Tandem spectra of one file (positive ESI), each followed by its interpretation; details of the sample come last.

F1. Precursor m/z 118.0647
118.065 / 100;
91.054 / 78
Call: The ion is C8H8N+. Likely class: Indoles and derivatives. Possibly formed in the source. Retention 440 s.
Peak assignments: 118.065 C8H8N+ (precursor); 91.054 C7H7+ (loss of HCN)

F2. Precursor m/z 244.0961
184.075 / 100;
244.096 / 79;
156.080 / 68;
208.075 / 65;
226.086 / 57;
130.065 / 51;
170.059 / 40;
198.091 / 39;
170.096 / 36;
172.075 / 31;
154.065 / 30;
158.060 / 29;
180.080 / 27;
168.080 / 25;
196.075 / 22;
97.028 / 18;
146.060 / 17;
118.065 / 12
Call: C14H14NO3+ fits the precursor and fragments; [M+H]+ of C14H13NO3. Structure not assigned. Retention 441 s.
Peak assignments: 244.096 C14H14NO3+ (precursor); 226.086 C14H12NO2+ (loss of H2O); 208.075 C14H10NO+ (loss of 2 H2O); 198.091 C13H12NO+ (loss of CH2O2); 196.075 C13H10NO+ (loss of CH4O2); 184.075 C12H10NO+ (loss of C2H4O2); 180.080 C13H10N+ (loss of CH2O2 + H2O); 172.075 C11H10NO+ (loss of C3H4O2); 170.096 C12H12N+ (loss of C2H2O3); 170.059 C11H8NO+ (loss of C3H6O2); 168.080 C12H10N+ (loss of C2H4O3); 158.060 C10H8NO+ (loss of C4H6O2); 156.080 C11H10N+ (loss of C3H4O3); 154.065 C11H8N+ (loss of C3H6O3); 146.060 C9H8NO+ (loss of C5H6O2); 130.065 C9H8N+ (loss of C5H6O3); 118.065 C8H8N+ (loss of C6H6O3); 97.028 C5H5O2+ (loss of C9H9NO)

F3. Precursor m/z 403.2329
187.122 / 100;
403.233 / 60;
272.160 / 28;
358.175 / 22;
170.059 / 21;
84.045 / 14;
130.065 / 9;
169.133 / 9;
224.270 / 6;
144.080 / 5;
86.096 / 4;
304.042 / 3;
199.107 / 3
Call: Likely formula C21H30N4O4 ([M+H]+, ion C21H31N4O4+). Likely class: Carboxylic acids and derivatives. Retention 441 s.
Peak assignments: 403.233 C21H31N4O4+ (precursor); 358.175 C19H24N3O4+ (loss of C2H7N); 272.160 C12H22N3O4+ (loss of C9H9N); 187.122 C12H15N2+; 170.059 C11H8NO+; 169.133 C9H17N2O+; 144.080 C10H10N+; 130.065 C9H8N+; 86.096 C5H12N+; 84.045 C4H6NO+
Structure candidates for C21H30N4O4 [M+H]+, most likely first: CC(C)CC(NC(=O)C(Cc1c[nH]c2ccccc12)N(C)C)C(=O)NCC(=O)O (in silico): 0.12; none of these: 0.88

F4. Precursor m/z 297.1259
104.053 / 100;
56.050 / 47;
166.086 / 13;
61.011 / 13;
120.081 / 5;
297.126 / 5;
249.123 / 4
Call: [M+H]+ of H-Met-Phe-OH (C14H20N2O3S); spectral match. CSCCC(N)C(=O)NC(Cc1ccccc1)C(=O)O. Retention 441 s.
Peak assignments: 297.126 C14H21N2O3S+ (precursor); 249.123 C13H17N2O3+ (loss of CH4S); 166.086 C9H12NO2+ (*NC(Cc1ccccc1)C(=O)O); 120.081 C8H10N+ phenylalanine immonium; 104.053 C4H10NS+ (*C(N)CCSC); 61.011 C2H5S+; 56.050 C3H6N+

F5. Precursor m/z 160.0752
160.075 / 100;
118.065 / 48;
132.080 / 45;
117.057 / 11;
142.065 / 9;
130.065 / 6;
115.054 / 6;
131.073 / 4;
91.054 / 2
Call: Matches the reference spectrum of Indole-3-acetaldehyde. Formula C10H9NO, ion [M+H]+, structure O=CCc1c[nH]c2ccccc12. Belongs to Indoles and derivatives. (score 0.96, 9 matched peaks). Retention 442 s.
Peak assignments: 160.075 C10H10NO+ (precursor); 142.065 C10H8N+ (loss of H2O); 132.080 C9H10N+ (loss of CO); 130.065 C9H8N+ indolylmethyl (quinolinium); 118.065 C8H8N+ (loss of C2H2O); 117.057 C8H7N+•; 115.054 C9H7+ (loss of CH3NO); 91.054 C7H7+ (loss of C3H3NO)

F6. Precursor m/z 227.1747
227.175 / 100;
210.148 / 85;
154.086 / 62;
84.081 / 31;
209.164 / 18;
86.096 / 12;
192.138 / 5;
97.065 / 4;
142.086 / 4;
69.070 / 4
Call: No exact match. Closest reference: C3 1 N-Acyl Cadaverine, C=CC(=O)NCCCCCN ([M+H]+ 157.1335), shifted by +70.0419 (+C4H6O). Likely C12H22N2O2, observed as [M+H]+. The link is tentative. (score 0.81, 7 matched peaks). Retention 442 s.
Peak assignments: 227.175 C12H23N2O2+ (precursor); 210.148 C12H20NO2+ (loss of NH3); 154.086 C8H12NO2+ (loss of C4H11N); 142.086 C7H12NO2+ (loss of C5H11N); 86.096 C5H12N+ (loss of C7H11NO2); 84.081 C5H10N+ (loss of C7H13NO2); 69.070 C5H9+ (loss of C7H14N2O2)

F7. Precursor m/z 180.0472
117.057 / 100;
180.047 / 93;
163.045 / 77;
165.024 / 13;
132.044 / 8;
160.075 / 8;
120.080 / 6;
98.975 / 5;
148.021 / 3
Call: Likely formula C9H9NOS ([M+H]+, ion C9H10NOS+). Likely class: Indoles and derivatives. Retention 443 s.
Peak assignments: 180.047 C9H10NOS+ (precursor); 165.024 C8H7NOS+•; 163.045 C9H9NS+•; 132.044 C8H6NO+ (loss of CH4S); 120.080 C8H10N+ (loss of COS); 117.057 C8H7N+•
Structure candidates for C9H9NOS [M+H]+, most likely first: 3-methylsulfinyl-1H-indole, CS(=O)c1c[nH]c2ccccc12: 0.20; none of these: 0.80

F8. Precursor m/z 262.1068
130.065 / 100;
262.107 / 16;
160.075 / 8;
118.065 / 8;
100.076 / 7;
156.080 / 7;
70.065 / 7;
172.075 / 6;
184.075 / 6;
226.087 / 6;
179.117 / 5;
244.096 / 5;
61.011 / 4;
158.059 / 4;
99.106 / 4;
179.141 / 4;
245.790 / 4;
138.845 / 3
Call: Likely formula C14H15NO4 ([M+H]+, ion C14H16NO4+). Likely class: Indoles and derivatives. Retention 446 s.
Peak assignments: 262.107 C14H16NO4+ (precursor); 244.096 C14H14NO3+ (loss of H2O); 226.087 C14H12NO2+ (loss of 2 H2O); 184.075 C12H10NO+ (loss of C2H6O3); 172.075 C11H10NO+ (loss of C3H6O3); 160.075 C10H10NO+ (loss of C4H6O3); 158.059 C10H8NO+ (loss of C4H8O3); 156.080 C11H10N+ (loss of C3H6O4); 130.065 C9H8N+ (loss of C5H8O4); 118.065 C8H8N+ (loss of C6H8O4); 100.076 C5H10NO+ (loss of C9H6O3); 70.065 C4H8N+ (loss of C10H8O4)

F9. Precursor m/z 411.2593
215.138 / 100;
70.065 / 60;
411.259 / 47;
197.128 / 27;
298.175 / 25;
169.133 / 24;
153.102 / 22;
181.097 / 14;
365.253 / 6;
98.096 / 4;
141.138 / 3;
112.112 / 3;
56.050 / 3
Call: Likely formula C20H34N4O5 ([M+H]+, ion C20H35N4O5+). Likely class: Polypeptides. Retention 450 s.
Peak assignments: 411.259 C20H35N4O5+ (precursor); 365.253 C19H33N4O3+ (loss of CH2O2); 298.175 C14H24N3O4+ (loss of C6H11NO); 215.138 C10H19N2O3+ (loss of C10H16N2O2); 197.128 C10H17N2O2+; 181.097 C9H13N2O2+; 169.133 C9H17N2O+; 153.102 C8H13N2O+; 98.096 C6H12N+; 70.065 C4H8N+

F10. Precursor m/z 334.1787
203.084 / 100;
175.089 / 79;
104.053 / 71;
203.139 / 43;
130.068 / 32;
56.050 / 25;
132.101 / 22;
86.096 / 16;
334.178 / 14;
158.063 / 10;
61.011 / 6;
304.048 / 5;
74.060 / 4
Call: Likely formula C14H27N3O4S ([M+H]+, ion C14H28N3O4S+). Likely class: Carboxylic acids and derivatives. Retention 450 s.
Peak assignments: 334.178 C14H28N3O4S+ (precursor); 203.139 C9H19N2O3+ (loss of C5H9NOS); 203.084 C8H15N2O2S+ (loss of C6H13NO2); 175.089 C7H15N2OS+ (loss of C7H13NO3); 158.063 C7H12NOS+ (loss of C7H16N2O3); 132.101 C6H14NO2+; 130.068 C6H12NS+; 104.053 C4H10NS+; 86.096 C5H12N+; 74.060 C3H8NO+; 61.011 C2H5S+; 56.050 C3H6N+
Structure candidates for C14H27N3O4S [M+H]+, most likely first: Met-Ala-Leu, CSCCC(N)C(=O)NC(C)C(=O)NC(CC(C)C)C(=O)O: 0.20; Met-Ala-Ile, CCC(C)C(NC(=O)C(C)NC(=O)C(N)CCSC)C(=O)O: 0.03; none of these: 0.77

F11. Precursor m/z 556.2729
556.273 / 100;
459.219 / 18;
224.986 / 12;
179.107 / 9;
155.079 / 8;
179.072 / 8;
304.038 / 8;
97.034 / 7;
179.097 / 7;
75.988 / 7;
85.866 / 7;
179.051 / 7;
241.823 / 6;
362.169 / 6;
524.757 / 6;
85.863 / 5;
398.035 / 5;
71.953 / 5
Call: Likely formula C26H39N5O7 ([M+Na]+, ion C26H39N5NaO7+). This ion alone may not settle the call. Retention 456 s.
Peak assignments: 556.273 C26H39N5NaO7+ (precursor); 459.219 C21H32N4NaO6+ (loss of C5H7NO); 224.986 C4H2N4NaO6+; 179.107 C11H15O2+; 179.072 C13H9N+•; 155.079 C5H12N2NaO2+

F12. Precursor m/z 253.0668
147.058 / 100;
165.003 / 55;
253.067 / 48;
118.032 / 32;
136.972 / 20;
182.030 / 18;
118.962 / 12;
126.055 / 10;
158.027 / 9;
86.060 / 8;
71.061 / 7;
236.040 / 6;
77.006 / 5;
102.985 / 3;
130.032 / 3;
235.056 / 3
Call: The ion is C8H17N2O3S2+. Likely class: Carboxylic acids and derivatives. Retention 456 s.
Peak assignments: 253.067 C8H17N2O3S2+ (precursor); 236.040 C8H14NO3S2+ (loss of NH3); 182.030 C5H12NO2S2+ (loss of C3H5NO); 165.003 C5H9O2S2+ (loss of C3H8N2O); 158.027 C6H8NO2S+ (loss of C2H9NOS); 147.058 C5H11N2OS+ (loss of C3H6O2S); 136.972 C3H5O2S2+ (loss of C5H12N2O); 126.055 C6H8NO2+ (loss of C2H9NOS2); 118.962 C3H3OS2+ (loss of C5H14N2O2); 118.032 C4H8NOS+ (loss of C4H9NO2S); 86.060 C4H8NO+ (loss of C4H9NO2S2); 77.006 C2H5OS+ (loss of C6H12N2O2S); 71.061 C3H7N2+ (loss of C5H10O3S2)

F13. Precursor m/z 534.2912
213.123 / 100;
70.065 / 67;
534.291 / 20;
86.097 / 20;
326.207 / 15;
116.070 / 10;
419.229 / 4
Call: Likely formula C26H39N5O7 ([M+H]+, ion C26H40N5O7+). Retention 457 s.
Peak assignments: 534.291 C26H40N5O7+ (precursor); 326.207 C16H28N3O4+; 213.123 C10H17N2O3+; 116.070 C5H10NO2+; 86.097 C5H12N+; 70.065 C4H8N+

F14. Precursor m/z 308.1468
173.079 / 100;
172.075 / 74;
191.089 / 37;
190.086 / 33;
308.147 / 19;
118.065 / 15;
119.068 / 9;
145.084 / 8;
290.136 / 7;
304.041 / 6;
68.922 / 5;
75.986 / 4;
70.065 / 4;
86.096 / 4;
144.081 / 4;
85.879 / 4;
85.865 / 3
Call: Unassigned. Retention 459 s.

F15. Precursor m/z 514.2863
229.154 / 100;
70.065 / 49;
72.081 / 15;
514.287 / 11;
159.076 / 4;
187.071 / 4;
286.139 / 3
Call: Likely formula C23H39N5O8 ([M+H]+, ion C23H40N5O8+). Retention 459 s.
Peak assignments: 514.287 C23H40N5O8+ (precursor); 229.154 C11H21N2O3+; 159.076 C6H11N2O3+; 72.081 C4H10N+; 70.065 C4H8N+

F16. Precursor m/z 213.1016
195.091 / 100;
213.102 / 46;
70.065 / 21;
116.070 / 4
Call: Likely formula C13H12N2O ([M+H]+, ion C13H13N2O+). Retention 459 s.
Peak assignments: 213.102 C13H13N2O+ (precursor); 195.091 C13H11N2+ (loss of H2O); 70.065 C4H8N+ (loss of C9H5NO)
Structure candidates for C13H12N2O [M+H]+, most likely first: Cordysinin C, CC(O)c1nccc2c1[nH]c1ccccc12: 0.17; 2-(9H-beta-Carbolin-1-yl)ethanol, OCCc1nccc2c1[nH]c1ccccc12: 0.05; 1-(9H-pyrido[3,4-b]indol-3-yl)ethanol, CC(O)c1cc2c(cn1)[nH]c1ccccc12: 0.03; none of these: 0.75

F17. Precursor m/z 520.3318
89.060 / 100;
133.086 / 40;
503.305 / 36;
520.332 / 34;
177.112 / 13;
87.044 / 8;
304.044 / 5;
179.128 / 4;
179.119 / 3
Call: Best structure, with high confidence: undecaethylene glycol, OCCOCCOCCOCCOCCOCCOCCOCCOCCOCCOCCO (C22H46O12, [M+NH4]+). Likely class: Organooxygen compounds. Retention 460 s.
Peak assignments: 520.332 C22H50NO12+ (precursor); 503.305 C22H47O12+ (loss of NH3); 179.128 C8H19O4+ (*CCOCCOCCOCCO); 177.112 C8H17O4+ (*CCOCCOCCOCCO); 133.086 C6H13O3+ (*CCOCCOCCO); 89.060 C4H9O2+ (*CCOCCO); 87.044 C4H7O2+
Structure candidates for C22H46O12 [M+NH4]+, most likely first: undecaethylene glycol, OCCOCCOCCOCCOCCOCCOCCOCCOCCOCCOCCO: 0.93; none of these: 0.07

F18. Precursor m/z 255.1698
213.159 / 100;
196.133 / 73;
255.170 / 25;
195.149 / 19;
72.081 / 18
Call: Likely formula C13H22N2O3 ([M+H]+, ion C13H23N2O3+). Retention 460 s.
Peak assignments: 255.170 C13H23N2O3+ (precursor); 213.159 C11H21N2O2+ (loss of C2H2O); 196.133 C11H18NO2+ (loss of C2H5NO); 195.149 C11H19N2O+ (loss of C2H4O2); 72.081 C4H10N+ (loss of C9H13NO3)

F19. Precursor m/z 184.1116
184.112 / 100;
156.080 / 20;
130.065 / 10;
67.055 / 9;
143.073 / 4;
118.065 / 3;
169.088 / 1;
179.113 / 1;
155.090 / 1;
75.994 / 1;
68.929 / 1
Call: The ion is C13H14N+. Retention 461 s.
Peak assignments: 184.112 C13H14N+ (precursor); 156.080 C11H10N+ (loss of C2H4); 143.073 C10H9N+•; 130.065 C9H8N+ (loss of C4H6); 118.065 C8H8N+ (loss of C5H6); 67.055 C5H7+ (loss of C8H7N)

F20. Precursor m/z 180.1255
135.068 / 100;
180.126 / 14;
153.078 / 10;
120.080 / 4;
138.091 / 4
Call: Best structure, with high confidence: Hexamethylphosphoramide, CN(C)P(=O)(N(C)C)N(C)C (C6H18N3OP, [M+H]+). Likely class: Organic phosphoric acids and derivatives. Retention 462 s.
Peak assignments: 180.126 C6H19N3OP+ (precursor); 135.068 C4H12N2OP+ (loss of C2H7N)
Structure candidates for C6H18N3OP [M+H]+, most likely first: Hexamethylphosphoramide, CN(C)P(=O)(N(C)C)N(C)C: 0.92; none of these: 0.08

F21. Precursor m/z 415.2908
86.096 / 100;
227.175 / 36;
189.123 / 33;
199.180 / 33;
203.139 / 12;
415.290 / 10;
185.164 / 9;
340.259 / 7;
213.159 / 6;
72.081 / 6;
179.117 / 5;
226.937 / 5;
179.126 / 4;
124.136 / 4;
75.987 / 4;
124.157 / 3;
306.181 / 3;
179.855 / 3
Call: Likely formula C20H38N4O5 ([M+H]+, ion C20H39N4O5+). Retention 464 s.
Peak assignments: 415.290 C20H39N4O5+ (precursor); 340.259 C18H34N3O3+ (loss of C2H5NO2); 227.175 C12H23N2O2+ (loss of C8H16N2O3); 213.159 C11H21N2O2+; 203.139 C9H19N2O3+; 199.180 C11H23N2O+; 189.123 C8H17N2O3+; 185.164 C10H21N2O+; 179.117 C10H15N2O+; 86.096 C5H12N+; 72.081 C4H10N+

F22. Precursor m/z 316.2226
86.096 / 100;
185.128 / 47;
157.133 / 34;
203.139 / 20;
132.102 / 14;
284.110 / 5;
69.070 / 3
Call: Likely formula C15H29N3O4 ([M+H]+, ion C15H30N3O4+). Retention 465 s.
Peak assignments: 203.139 C9H19N2O3+ (loss of C6H11NO); 185.128 C9H17N2O2+ (loss of C6H13NO2); 157.133 C8H17N2O+ (loss of C7H13NO3); 132.102 C6H14NO2+ (loss of C9H16N2O2); 86.096 C5H12N+
Structure candidates for C15H29N3O4 [M+H]+, most likely first: Leu-Ala-Leu, CC(C)CC(N)C(=O)NC(C)C(=O)NC(CC(C)C)C(=O)O: 0.13; none of these: 0.87

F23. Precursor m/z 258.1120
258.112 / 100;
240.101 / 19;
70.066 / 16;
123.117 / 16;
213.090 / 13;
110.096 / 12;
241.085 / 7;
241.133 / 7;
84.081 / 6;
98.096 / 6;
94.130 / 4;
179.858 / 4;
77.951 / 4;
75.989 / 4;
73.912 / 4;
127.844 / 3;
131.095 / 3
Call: The ion is C15H16NO3+. Retention 466 s.
Peak assignments: 258.112 C15H16NO3+ (precursor); 241.085 C15H13O3+ (loss of NH3); 240.101 C15H14NO2+ (loss of H2O); 213.090 C14H13O2+ (loss of CH3NO); 110.096 C7H12N+ (loss of C8H4O3); 84.081 C5H10N+ (loss of C10H6O3); 70.066 C4H8N+ (loss of C11H8O3)

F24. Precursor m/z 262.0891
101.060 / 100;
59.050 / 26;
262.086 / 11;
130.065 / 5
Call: The ion is C14H16NO2S+. Retention 467 s.
Peak assignments: 262.086 C14H16NO2S+ (precursor); 130.065 C9H8N+ (loss of C5H8O2S); 101.060 C5H9O2+ (loss of C9H7NS); 59.050 C3H7O+

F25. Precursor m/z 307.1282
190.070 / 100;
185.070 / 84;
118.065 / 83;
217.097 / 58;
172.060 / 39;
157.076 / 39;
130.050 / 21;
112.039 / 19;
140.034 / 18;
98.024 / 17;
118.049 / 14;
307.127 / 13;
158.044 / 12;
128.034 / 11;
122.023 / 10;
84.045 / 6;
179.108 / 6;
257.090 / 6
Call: Likely formula C15H18N2O5 ([M+H]+, ion C15H19N2O5+). Retention 468 s.
Peak assignments: 307.127 C15H19N2O5+ (precursor); 217.097 C12H13N2O2+ (loss of C3H6O3); 190.070 C7H12NO5+ (loss of C8H7N); 185.070 C11H9N2O+ (loss of C4H10O4); 172.060 C7H10NO4+ (loss of C8H9NO); 158.044 C6H8NO4+ (loss of C9H11NO); 157.076 C10H9N2+ (loss of C5H10O5); 140.034 C6H6NO3+ (loss of C9H13NO2); 130.050 C5H8NO3+ (loss of C10H11NO2); 128.034 C5H6NO3+ (loss of C10H13NO2); 122.023 C6H4NO2+ (loss of C9H15NO3); 118.065 C8H8N+ (loss of C7H11NO5); 118.049 C4H8NO3+ (loss of C11H11NO2); 112.039 C5H6NO2+ (loss of C10H13NO3); 98.024 C4H4NO2+; 84.045 C4H6NO+

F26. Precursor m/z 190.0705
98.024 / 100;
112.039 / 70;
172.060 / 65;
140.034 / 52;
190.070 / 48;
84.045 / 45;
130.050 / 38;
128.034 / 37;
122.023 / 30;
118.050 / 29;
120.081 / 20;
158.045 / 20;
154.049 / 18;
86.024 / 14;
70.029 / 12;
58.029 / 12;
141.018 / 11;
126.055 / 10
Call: The ion is C7H12NO5+. Retention 469 s.
Peak assignments: 190.070 C7H12NO5+ (precursor); 172.060 C7H10NO4+ (loss of H2O); 158.045 C6H8NO4+ (loss of CH4O); 154.049 C7H8NO3+ (loss of 2 H2O); 141.018 C6H5O4+ (loss of CH7NO); 140.034 C6H6NO3+ (loss of CH6O2); 130.050 C5H8NO3+ (loss of C2H4O2); 128.034 C5H6NO3+ (loss of C2H6O2); 126.055 C6H8NO2+ (loss of CH2O2 + H2O); 122.023 C6H4NO2+ (loss of CH8O3); 118.050 C4H8NO3+ (loss of C3H4O2); 112.039 C5H6NO2+ (loss of C2H6O3); 98.024 C4H4NO2+ (loss of C3H8O3); 86.024 C3H4NO2+ (loss of C4H8O3); 84.045 C4H6NO+ (loss of C3H6O4); 70.029 C3H4NO+ (loss of C4H8O4); 58.029 C2H4NO+ (loss of C5H8O4)

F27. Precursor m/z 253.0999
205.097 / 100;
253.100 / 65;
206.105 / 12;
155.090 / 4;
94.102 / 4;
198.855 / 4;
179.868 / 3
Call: Best ion formula, uncertain: C12H17N2O2S+. Retention 469 s.
Peak assignments: 253.100 C12H17N2O2S+ (precursor); 206.105 C11H14N2O2+•; 205.097 C11H13N2O2+ (loss of CH4S)

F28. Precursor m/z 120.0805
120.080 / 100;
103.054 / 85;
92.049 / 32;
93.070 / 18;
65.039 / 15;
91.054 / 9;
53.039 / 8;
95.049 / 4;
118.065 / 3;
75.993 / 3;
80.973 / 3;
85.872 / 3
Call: The ion is C8H10N+. Possibly formed in the source. Retention 471 s.
Peak assignments: 120.080 C8H10N+ (precursor); 103.054 C8H7+ (loss of NH3); 93.070 C7H9+ (loss of HCN); 92.049 C6H6N+ (loss of C2H4); 91.054 C7H7+ (loss of CH3N); 65.039 C5H5+ (loss of C3H5N); 53.039 C4H5+ (loss of C4H5N)

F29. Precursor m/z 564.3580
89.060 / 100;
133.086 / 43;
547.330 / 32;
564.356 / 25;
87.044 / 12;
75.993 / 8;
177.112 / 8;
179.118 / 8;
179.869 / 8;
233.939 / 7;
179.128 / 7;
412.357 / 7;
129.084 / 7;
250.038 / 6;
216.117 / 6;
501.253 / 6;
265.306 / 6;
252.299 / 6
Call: Best structure, with high confidence: dodecaethylene glycol, OCCOCCOCCOCCOCCOCCOCCOCCOCCOCCOCCOCCO (C24H50O13, [M+NH4]+). Likely class: Organooxygen compounds. Retention 471 s.
Peak assignments: 564.356 C24H54NO13+ (precursor); 547.330 C24H51O13+ (loss of NH3); 179.128 C8H19O4+ (*CCOCCOCCOCCO); 177.112 C8H17O4+ (*CCOCCOCCOCCO); 133.086 C6H13O3+ (*CCOCCOCCO); 89.060 C4H9O2+ (*CCOCCO); 87.044 C4H7O2+
Structure candidates for C24H50O13 [M+NH4]+, most likely first: dodecaethylene glycol, OCCOCCOCCOCCOCCOCCOCCOCCOCCOCCOCCOCCO: 0.92; none of these: 0.08

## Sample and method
Sample: method: positive ionization, MS/MS, C18 HPLC-HRMS; run type: pooled QC
Study: Comparative metabolomics with Metaboseek reveals functions of peroxisomal alpha-oxidation in C. elegans
Keywords: metabolomics, C. elegans, alpha-oxidation, beta-oxidation, peroxisome, comparative
